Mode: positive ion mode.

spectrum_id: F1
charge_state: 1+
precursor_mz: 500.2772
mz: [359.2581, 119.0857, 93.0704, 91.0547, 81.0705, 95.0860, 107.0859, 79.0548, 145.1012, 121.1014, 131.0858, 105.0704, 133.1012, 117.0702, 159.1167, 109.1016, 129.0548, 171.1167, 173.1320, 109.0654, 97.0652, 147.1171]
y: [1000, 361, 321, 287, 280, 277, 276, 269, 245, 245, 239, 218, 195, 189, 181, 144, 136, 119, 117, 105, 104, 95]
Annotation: LPE 20:5, C25H42NO7P, [M+H]+; lysophosphatidylethanolamine by its class-specific fragments. The chain is known only by its carbons and double bonds. tR 580 s.
Peak assignments: m/z 79.0548 C6H7+; m/z 81.0705 C6H9+; m/z 91.0547 C7H7+; m/z 93.0704 C7H9+; m/z 95.0860 C7H11+; m/z 97.0652 C6H9O+; m/z 105.0704 C8H9+; m/z 107.0859 C8H11+; m/z 109.0654 C7H9O+; m/z 109.1016 C8H13+; m/z 117.0702 C9H9+; m/z 119.0857 C9H11+; m/z 121.1014 C9H13+; m/z 129.0548 C6H9O3+; m/z 131.0858 C10H11+; m/z 147.1171 C11H15+; m/z 159.1167 C12H15+; m/z 171.1167 C13H15+; m/z 173.1320 C13H17+; m/z 359.2581 C23H35O3+

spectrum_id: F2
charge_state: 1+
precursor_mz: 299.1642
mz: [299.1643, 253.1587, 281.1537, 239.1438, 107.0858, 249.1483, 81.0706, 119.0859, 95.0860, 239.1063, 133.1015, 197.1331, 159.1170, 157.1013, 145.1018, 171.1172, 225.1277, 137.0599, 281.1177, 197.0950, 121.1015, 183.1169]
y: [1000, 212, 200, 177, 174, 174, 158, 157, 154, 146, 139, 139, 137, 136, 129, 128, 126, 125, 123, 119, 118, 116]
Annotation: Composition C19H23O3+; not identified further. tR 570 s.
Peak assignments: m/z 81.0706 C6H9+; m/z 95.0860 C7H11+; m/z 107.0858 C8H11+; m/z 119.0859 C9H11+; m/z 121.1015 C9H13+; m/z 137.0599 C8H9O2+; m/z 159.1170 C12H15+; m/z 171.1172 C13H15+; m/z 183.1169 C14H15+; m/z 197.1331 C15H17+; m/z 225.1277 C16H17O+ loss of C3H6O2; m/z 239.1063 C16H15O2+ loss of C3H8O; m/z 239.1438 C17H19O+ loss of C2H4O2; m/z 249.1483 C15H21O3+ loss of C4H2; m/z 253.1587 C18H21O+ loss of CH2O2; m/z 281.1537 C19H21O2+ loss of H2O; m/z 299.1643 precursor

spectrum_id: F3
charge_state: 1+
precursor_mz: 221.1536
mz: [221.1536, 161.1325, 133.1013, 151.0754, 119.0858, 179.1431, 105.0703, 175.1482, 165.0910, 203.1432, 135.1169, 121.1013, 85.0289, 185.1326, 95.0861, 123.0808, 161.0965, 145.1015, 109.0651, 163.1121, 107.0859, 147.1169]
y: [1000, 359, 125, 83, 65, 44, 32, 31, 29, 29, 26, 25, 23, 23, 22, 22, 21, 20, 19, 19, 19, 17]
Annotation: Composition C14H21O2+; not identified further. tR 577 s.
Peak assignments: m/z 85.0289 C4H5O2+; m/z 95.0861 C7H11+; m/z 105.0703 C8H9+; m/z 107.0859 C8H11+; m/z 109.0651 C7H9O+; m/z 119.0858 C9H11+; m/z 121.1013 C9H13+; m/z 123.0808 C8H11O+ loss of C6H10O; m/z 135.1169 C10H15+ loss of C4H6O2; m/z 147.1169 C11H15+ loss of C3H6O2; m/z 151.0754 C9H11O2+ loss of C5H10; m/z 161.0965 C11H13O+ loss of C3H8O; m/z 161.1325 C12H17+ loss of C2H4O2; m/z 163.1121 C11H15O+ loss of C3H6O; m/z 165.0910 C10H13O2+ loss of C4H8; m/z 175.1482 C13H19+ loss of CH2O2; m/z 179.1431 C12H19O+ loss of C2H2O; m/z 185.1326 C14H17+ loss of 2 H2O; m/z 203.1432 C14H19O+ loss of H2O; m/z 221.1536 precursor

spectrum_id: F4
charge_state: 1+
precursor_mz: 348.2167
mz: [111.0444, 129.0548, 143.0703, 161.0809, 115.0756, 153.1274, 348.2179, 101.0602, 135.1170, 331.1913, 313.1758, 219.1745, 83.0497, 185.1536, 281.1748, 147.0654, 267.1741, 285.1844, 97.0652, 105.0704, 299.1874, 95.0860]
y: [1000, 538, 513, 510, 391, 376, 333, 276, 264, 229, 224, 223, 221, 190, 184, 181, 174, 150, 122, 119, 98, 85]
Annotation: Composition C20H30NO4+; not identified further. tR 580 s.
Peak assignments: m/z 83.0497 C5H7O+; m/z 95.0860 C7H11+; m/z 97.0652 C6H9O+; m/z 101.0602 C5H9O2+; m/z 105.0704 C8H9+; m/z 111.0444 C6H7O2+; m/z 115.0756 C6H11O2+; m/z 129.0548 C6H9O3+; m/z 135.1170 C10H15+; m/z 143.0703 C7H11O3+; m/z 147.0654 C6H11O4+; m/z 153.1274 C10H17O+; m/z 161.0809 C7H13O4+; m/z 185.1536 C11H21O2+; m/z 219.1745 C15H23O+; m/z 267.1741 C19H23O+ loss of CH7NO3; m/z 281.1748 C16H25O4+ loss of C4H5N; m/z 331.1913 C20H27O4+ loss of NH3; m/z 348.2179 precursor

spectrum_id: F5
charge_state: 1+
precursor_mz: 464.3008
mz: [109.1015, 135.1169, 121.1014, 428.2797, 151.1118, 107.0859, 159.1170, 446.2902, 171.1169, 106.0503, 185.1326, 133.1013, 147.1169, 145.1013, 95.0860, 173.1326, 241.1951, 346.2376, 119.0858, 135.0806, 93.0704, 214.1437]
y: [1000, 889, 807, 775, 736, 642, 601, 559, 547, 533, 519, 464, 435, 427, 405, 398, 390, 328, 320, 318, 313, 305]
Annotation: Composition C26H42NO6+; not identified further. tR 570 s.
Peak assignments: m/z 93.0704 C7H9+; m/z 95.0860 C7H11+; m/z 106.0503 C3H8NO3+; m/z 107.0859 C8H11+; m/z 109.1015 C8H13+; m/z 119.0858 C9H11+; m/z 121.1014 C9H13+; m/z 135.0806 C9H11O+; m/z 135.1169 C10H15+; m/z 147.1169 C11H15+; m/z 151.1118 C10H15O+; m/z 159.1170 C12H15+; m/z 171.1169 C13H15+; m/z 173.1326 C13H17+; m/z 185.1326 C14H17+; m/z 214.1437 C11H20NO3+; m/z 241.1951 C18H25+; m/z 346.2376 C21H32NO3+; m/z 428.2797 C26H38NO4+ loss of 2 H2O; m/z 446.2902 C26H40NO5+ loss of H2O

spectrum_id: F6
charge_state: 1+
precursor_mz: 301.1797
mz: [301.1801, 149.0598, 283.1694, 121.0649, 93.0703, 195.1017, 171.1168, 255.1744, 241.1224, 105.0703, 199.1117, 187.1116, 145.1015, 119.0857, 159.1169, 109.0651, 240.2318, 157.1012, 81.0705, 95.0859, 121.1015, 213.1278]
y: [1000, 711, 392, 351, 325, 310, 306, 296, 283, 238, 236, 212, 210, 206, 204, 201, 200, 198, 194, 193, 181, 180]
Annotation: Composition C19H25O3+; not identified further. tR 576 s.
Peak assignments: m/z 81.0705 C6H9+; m/z 93.0703 C7H9+; m/z 95.0859 C7H11+; m/z 105.0703 C8H9+; m/z 109.0651 C7H9O+; m/z 119.0857 C9H11+; m/z 121.0649 C8H9O+; m/z 121.1015 C9H13+; m/z 149.0598 C9H9O2+; m/z 159.1169 C12H15+; m/z 171.1168 C13H15+; m/z 187.1116 C13H15O+; m/z 195.1017 C11H15O3+; m/z 199.1117 C14H15O+; m/z 213.1278 C15H17O+ loss of C4H8O2; m/z 241.1224 C16H17O2+ loss of C3H8O; m/z 255.1744 C18H23O+ loss of CH2O2; m/z 283.1694 C19H23O2+ loss of H2O; m/z 301.1801 precursor

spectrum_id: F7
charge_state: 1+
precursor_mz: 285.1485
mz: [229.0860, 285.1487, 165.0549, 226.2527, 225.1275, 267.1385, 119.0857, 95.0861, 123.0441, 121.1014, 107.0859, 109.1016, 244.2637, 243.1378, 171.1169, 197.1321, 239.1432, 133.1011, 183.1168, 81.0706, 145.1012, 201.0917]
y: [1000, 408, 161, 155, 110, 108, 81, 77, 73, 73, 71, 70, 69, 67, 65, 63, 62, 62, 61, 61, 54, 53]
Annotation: Composition C18H21O3+; not identified further. tR 575 s.
Peak assignments: m/z 81.0706 C6H9+; m/z 95.0861 C7H11+; m/z 107.0859 C8H11+; m/z 109.1016 C8H13+; m/z 119.0857 C9H11+; m/z 121.1014 C9H13+; m/z 123.0441 C7H7O2+; m/z 165.0549 C9H9O3+; m/z 171.1169 C13H15+; m/z 183.1168 C14H15+; m/z 197.1321 C15H17+ loss of C3H4O3; m/z 201.0917 C13H13O2+ loss of C5H8O; m/z 225.1275 C16H17O+ loss of C2H4O2; m/z 229.0860 C14H13O3+ loss of C4H8; m/z 239.1432 C17H19O+ loss of CH2O2; m/z 243.1378 C16H19O2+ loss of C2H2O; m/z 267.1385 C18H19O2+ loss of H2O; m/z 285.1487 precursor

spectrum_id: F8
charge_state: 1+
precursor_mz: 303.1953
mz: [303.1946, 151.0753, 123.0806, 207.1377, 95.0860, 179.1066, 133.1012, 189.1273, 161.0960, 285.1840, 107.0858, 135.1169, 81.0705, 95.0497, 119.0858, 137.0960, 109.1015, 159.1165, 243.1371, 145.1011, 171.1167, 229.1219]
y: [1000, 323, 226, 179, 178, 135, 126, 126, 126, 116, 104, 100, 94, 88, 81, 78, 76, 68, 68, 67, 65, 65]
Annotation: Composition C19H27O3+; not identified further. tR 575 s.
Peak assignments: m/z 81.0705 C6H9+; m/z 95.0497 C6H7O+; m/z 95.0860 C7H11+; m/z 107.0858 C8H11+; m/z 109.1015 C8H13+; m/z 119.0858 C9H11+; m/z 123.0806 C8H11O+; m/z 135.1169 C10H15+; m/z 137.0960 C9H13O+; m/z 151.0753 C9H11O2+; m/z 159.1165 C12H15+; m/z 161.0960 C11H13O+; m/z 171.1167 C13H15+; m/z 179.1066 C11H15O2+; m/z 189.1273 C13H17O+; m/z 207.1377 C13H19O2+ loss of C6H8O; m/z 229.1219 C15H17O2+ loss of C4H10O; m/z 303.1946 precursor

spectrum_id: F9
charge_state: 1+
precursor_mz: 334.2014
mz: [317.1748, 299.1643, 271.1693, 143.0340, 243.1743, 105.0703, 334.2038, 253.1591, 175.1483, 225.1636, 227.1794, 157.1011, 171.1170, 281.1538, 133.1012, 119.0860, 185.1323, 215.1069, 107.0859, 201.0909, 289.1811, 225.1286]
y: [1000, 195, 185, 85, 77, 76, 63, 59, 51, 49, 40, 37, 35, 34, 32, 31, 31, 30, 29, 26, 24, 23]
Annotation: Ion C19H28NO4+, likely [M+NH4]+ of C19H24O4; structure open. tR 569 s.
Peak assignments: m/z 105.0703 C8H9+; m/z 143.0340 C6H7O4+; m/z 175.1483 C13H19+; m/z 225.1636 C17H21+; m/z 227.1794 C17H23+; m/z 243.1743 C17H23O+ loss of C2H5NO3; m/z 253.1591 C18H21O+ loss of CH7NO3; m/z 271.1693 C18H23O2+ loss of CH5NO2; m/z 299.1643 C19H23O3+ loss of H2O + NH3; m/z 317.1748 C19H25O4+ loss of NH3; m/z 334.2038 precursor

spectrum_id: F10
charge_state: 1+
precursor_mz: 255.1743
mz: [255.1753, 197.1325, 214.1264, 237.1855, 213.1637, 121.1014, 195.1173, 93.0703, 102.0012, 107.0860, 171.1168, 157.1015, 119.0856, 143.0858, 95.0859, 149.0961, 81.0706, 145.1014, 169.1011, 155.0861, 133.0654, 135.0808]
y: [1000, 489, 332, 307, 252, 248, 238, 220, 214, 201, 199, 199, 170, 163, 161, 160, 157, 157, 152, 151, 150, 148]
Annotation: Composition C18H23O+; not identified further. tR 568 s.
Peak assignments: m/z 81.0706 C6H9+; m/z 93.0703 C7H9+; m/z 95.0859 C7H11+; m/z 107.0860 C8H11+; m/z 119.0856 C9H11+; m/z 121.1014 C9H13+; m/z 133.0654 C9H9O+; m/z 135.0808 C9H11O+; m/z 143.0858 C11H11+; m/z 149.0961 C10H13O+; m/z 155.0861 C12H11+; m/z 169.1011 C13H13+ loss of C5H10O; m/z 171.1168 C13H15+ loss of C5H8O; m/z 195.1173 C15H15+ loss of C3H8O; m/z 197.1325 C15H17+ loss of C3H6O; m/z 213.1637 C16H21+ loss of C2H2O; m/z 255.1753 precursor

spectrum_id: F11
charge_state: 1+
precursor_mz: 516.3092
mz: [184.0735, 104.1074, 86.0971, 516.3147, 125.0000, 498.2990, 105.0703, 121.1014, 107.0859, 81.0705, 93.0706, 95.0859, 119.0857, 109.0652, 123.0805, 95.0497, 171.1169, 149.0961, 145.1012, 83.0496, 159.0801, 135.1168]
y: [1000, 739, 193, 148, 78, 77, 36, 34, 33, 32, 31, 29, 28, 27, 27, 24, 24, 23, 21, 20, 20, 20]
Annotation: lysophosphatidylcholine; LPC 18:4; C26H46NO7P; [M+H]+. tR 572 s.
Peak assignments: m/z 86.0971 C5H12N+; m/z 104.1074 C5H14NO+; m/z 125.0000 C2H6O4P+; m/z 184.0735 C5H15NO4P+; m/z 498.2990 C26H45NO6P+ loss of H2O; m/z 516.3147 precursor

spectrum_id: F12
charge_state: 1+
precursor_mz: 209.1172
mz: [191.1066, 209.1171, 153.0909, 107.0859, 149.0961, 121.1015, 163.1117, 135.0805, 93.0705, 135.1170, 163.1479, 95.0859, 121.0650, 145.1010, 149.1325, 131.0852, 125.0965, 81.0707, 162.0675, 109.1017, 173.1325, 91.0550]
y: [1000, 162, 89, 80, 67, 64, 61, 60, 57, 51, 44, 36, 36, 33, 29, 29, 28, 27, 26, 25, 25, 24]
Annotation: Ion C12H17O3+, likely [M+H]+ of C12H16O3; structure open. tR 574 s.
Peak assignments: m/z 93.0705 C7H9+; m/z 107.0859 C8H11+; m/z 121.1015 C9H13+ loss of C3H4O3; m/z 135.0805 C9H11O+ loss of C3H6O2; m/z 135.1170 C10H15+ loss of C2H2O3; m/z 149.0961 C10H13O+ loss of C2H4O2; m/z 153.0909 C9H13O2+ loss of C3H4O; m/z 163.1117 C11H15O+ loss of CH2O2; m/z 191.1066 C12H15O2+ loss of H2O; m/z 209.1171 precursor

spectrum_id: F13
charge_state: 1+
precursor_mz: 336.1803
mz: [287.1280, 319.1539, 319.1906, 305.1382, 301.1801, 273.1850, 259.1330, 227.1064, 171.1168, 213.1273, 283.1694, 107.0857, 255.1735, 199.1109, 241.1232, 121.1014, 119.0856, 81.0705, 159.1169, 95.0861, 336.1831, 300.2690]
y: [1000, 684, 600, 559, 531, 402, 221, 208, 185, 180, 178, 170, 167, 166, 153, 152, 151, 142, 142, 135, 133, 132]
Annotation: Ion C18H26NO5+, likely [M+NH4]+ of C18H22O5; structure open. tR 579 s.
Peak assignments: m/z 81.0705 C6H9+; m/z 95.0861 C7H11+; m/z 107.0857 C8H11+; m/z 119.0856 C9H11+; m/z 121.1014 C9H13+; m/z 159.1169 C12H15+; m/z 171.1168 C13H15+; m/z 213.1273 C15H17O+; m/z 227.1064 C15H15O2+; m/z 241.1232 C16H17O2+ loss of C2H9NO3; m/z 259.1330 C16H19O3+ loss of C2H7NO2; m/z 287.1280 C17H19O4+ loss of CH7NO; m/z 305.1382 C17H21O5+ loss of CH5N; m/z 319.1539 C18H23O5+ loss of NH3; m/z 336.1831 precursor

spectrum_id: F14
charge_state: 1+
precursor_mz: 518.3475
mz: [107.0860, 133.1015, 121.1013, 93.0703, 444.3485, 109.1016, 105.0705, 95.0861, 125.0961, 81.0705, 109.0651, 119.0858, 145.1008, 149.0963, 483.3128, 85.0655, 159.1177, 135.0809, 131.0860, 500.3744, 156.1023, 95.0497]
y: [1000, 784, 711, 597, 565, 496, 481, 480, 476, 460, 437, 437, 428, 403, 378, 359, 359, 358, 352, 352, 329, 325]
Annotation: Composition C30H48NO6+; not identified further. tR 578 s.
Peak assignments: m/z 81.0705 C6H9+; m/z 85.0655 C5H9O+; m/z 93.0703 C7H9+; m/z 95.0497 C6H7O+; m/z 95.0861 C7H11+; m/z 105.0705 C8H9+; m/z 107.0860 C8H11+; m/z 109.0651 C7H9O+; m/z 109.1016 C8H13+; m/z 119.0858 C9H11+; m/z 121.1013 C9H13+; m/z 125.0961 C8H13O+; m/z 131.0860 C10H11+; m/z 135.0809 C9H11O+; m/z 149.0963 C10H13O+; m/z 156.1023 C8H14NO2+; m/z 159.1177 C12H15+; m/z 444.3485 C28H46NO3+ loss of C2H2O3; m/z 483.3128 C30H43O5+ loss of H2O + NH3

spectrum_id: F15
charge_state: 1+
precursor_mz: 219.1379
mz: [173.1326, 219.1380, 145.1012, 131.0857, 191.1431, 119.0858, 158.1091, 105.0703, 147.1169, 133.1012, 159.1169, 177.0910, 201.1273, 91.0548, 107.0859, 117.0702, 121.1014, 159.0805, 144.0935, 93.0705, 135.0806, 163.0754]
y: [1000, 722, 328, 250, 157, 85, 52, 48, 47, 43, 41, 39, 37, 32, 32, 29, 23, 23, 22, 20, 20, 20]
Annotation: Composition C14H19O2+; not identified further. tR 574 s.
Peak assignments: m/z 105.0703 C8H9+; m/z 119.0858 C9H11+; m/z 131.0857 C10H11+ loss of C4H8O2; m/z 147.1169 C11H15+ loss of C3H4O2; m/z 159.1169 C12H15+ loss of C2H4O2; m/z 173.1326 C13H17+ loss of CH2O2; m/z 191.1431 C13H19O+ loss of CO; m/z 219.1380 precursor

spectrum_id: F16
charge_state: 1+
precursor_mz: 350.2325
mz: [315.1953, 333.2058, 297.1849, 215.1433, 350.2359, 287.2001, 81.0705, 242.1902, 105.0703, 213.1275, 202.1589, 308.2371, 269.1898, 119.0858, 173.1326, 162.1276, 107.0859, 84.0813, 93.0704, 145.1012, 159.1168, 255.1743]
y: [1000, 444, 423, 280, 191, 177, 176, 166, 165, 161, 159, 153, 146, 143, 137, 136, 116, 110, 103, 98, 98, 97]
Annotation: Composition C20H32NO4+; not identified further. tR 571 s.
Peak assignments: m/z 81.0705 C6H9+; m/z 93.0704 C7H9+; m/z 105.0703 C8H9+; m/z 107.0859 C8H11+; m/z 119.0858 C9H11+; m/z 159.1168 C12H15+; m/z 162.1276 C11H16N+; m/z 173.1326 C13H17+; m/z 202.1589 C14H20N+; m/z 215.1433 C15H19O+; m/z 242.1902 C17H24N+; m/z 255.1743 C18H23O+ loss of C2H9NO3; m/z 269.1898 C19H25O+ loss of CH7NO3; m/z 297.1849 C20H25O2+ loss of 2 H2O + NH3; m/z 315.1953 C20H27O3+ loss of H2O + NH3; m/z 333.2058 C20H29O4+ loss of NH3; m/z 350.2359 precursor

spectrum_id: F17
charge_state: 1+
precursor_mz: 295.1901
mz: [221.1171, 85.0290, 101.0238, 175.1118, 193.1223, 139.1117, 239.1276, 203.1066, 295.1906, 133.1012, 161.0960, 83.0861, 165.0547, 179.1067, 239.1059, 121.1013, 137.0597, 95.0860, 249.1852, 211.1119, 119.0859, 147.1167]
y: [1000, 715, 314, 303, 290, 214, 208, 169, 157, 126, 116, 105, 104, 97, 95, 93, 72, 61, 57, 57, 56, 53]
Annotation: Ion C17H27O4+, likely [M+H]+ of C17H26O4; structure open. tR 576 s.
Peak assignments: m/z 83.0861 C6H11+; m/z 85.0290 C4H5O2+; m/z 95.0860 C7H11+; m/z 101.0238 C4H5O3+; m/z 119.0859 C9H11+; m/z 121.1013 C9H13+; m/z 137.0597 C8H9O2+; m/z 139.1117 C9H15O+; m/z 147.1167 C11H15+; m/z 161.0960 C11H13O+; m/z 165.0547 C9H9O3+; m/z 175.1118 C12H15O+; m/z 179.1067 C11H15O2+; m/z 193.1223 C12H17O2+; m/z 211.1119 C15H15O+ loss of C2H12O3; m/z 221.1171 C13H17O3+ loss of C4H10O; m/z 239.1276 C13H19O4+ loss of C4H8; m/z 249.1852 C16H25O2+ loss of CH2O2; m/z 295.1906 precursor

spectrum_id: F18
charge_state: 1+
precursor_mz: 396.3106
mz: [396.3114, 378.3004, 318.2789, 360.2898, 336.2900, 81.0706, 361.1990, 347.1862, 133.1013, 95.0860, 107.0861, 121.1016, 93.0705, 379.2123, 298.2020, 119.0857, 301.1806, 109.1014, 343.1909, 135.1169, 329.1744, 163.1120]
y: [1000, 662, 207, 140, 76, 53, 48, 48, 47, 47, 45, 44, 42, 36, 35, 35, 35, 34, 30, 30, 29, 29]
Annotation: Composition C23H42NO4+; not identified further. tR 578 s.
Peak assignments: m/z 81.0706 C6H9+; m/z 93.0705 C7H9+; m/z 95.0860 C7H11+; m/z 107.0861 C8H11+; m/z 109.1014 C8H13+; m/z 119.0857 C9H11+; m/z 121.1016 C9H13+; m/z 135.1169 C10H15+; m/z 163.1120 C11H15O+; m/z 298.2020 C16H28NO4+ loss of C7H14; m/z 318.2789 C21H36NO+ loss of C2H6O3; m/z 336.2900 C21H38NO2+ loss of C2H4O2; m/z 360.2898 C23H38NO2+ loss of 2 H2O; m/z 378.3004 C23H40NO3+ loss of H2O; m/z 396.3114 precursor

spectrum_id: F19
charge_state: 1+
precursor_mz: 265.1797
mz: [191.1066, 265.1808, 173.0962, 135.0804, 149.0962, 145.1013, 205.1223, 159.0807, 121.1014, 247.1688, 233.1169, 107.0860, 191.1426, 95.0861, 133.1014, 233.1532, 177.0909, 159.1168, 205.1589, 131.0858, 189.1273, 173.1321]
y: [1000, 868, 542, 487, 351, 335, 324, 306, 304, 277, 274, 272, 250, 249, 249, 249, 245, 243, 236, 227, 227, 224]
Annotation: Composition C16H25O3+; not identified further. tR 576 s.
Peak assignments: m/z 95.0861 C7H11+; m/z 107.0860 C8H11+; m/z 121.1014 C9H13+; m/z 131.0858 C10H11+; m/z 135.0804 C9H11O+; m/z 149.0962 C10H13O+; m/z 159.1168 C12H15+; m/z 173.1321 C13H17+ loss of C3H8O3; m/z 177.0909 C11H13O2+ loss of C5H12O; m/z 189.1273 C13H17O+ loss of C3H8O2; m/z 191.1066 C12H15O2+ loss of C4H10O; m/z 191.1426 C13H19O+ loss of C3H6O2; m/z 205.1223 C13H17O2+ loss of C3H8O; m/z 205.1589 C14H21O+ loss of C2H4O2; m/z 233.1532 C15H21O2+ loss of CH4O; m/z 265.1808 precursor

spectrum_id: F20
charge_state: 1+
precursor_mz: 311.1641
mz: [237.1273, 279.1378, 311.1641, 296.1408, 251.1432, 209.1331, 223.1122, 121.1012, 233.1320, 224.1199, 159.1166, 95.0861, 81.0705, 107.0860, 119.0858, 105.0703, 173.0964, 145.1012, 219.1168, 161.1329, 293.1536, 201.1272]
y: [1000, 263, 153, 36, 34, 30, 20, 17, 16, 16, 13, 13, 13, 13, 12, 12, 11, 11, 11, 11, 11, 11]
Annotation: Composition C20H23O3+; not identified further. tR 579 s.
Peak assignments: m/z 237.1273 C17H17O+ loss of C3H6O2; m/z 279.1378 C19H19O2+ loss of CH4O; m/z 311.1641 precursor

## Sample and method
Source given for the study: environmental samples
Instrument: Q Exactive
Preparation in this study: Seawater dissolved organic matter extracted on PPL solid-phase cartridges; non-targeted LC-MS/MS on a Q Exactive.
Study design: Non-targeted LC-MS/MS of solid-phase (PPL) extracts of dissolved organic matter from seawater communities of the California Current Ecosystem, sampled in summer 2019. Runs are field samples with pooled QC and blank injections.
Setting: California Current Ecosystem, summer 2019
Extract: PPL solid-phase extraction
Material: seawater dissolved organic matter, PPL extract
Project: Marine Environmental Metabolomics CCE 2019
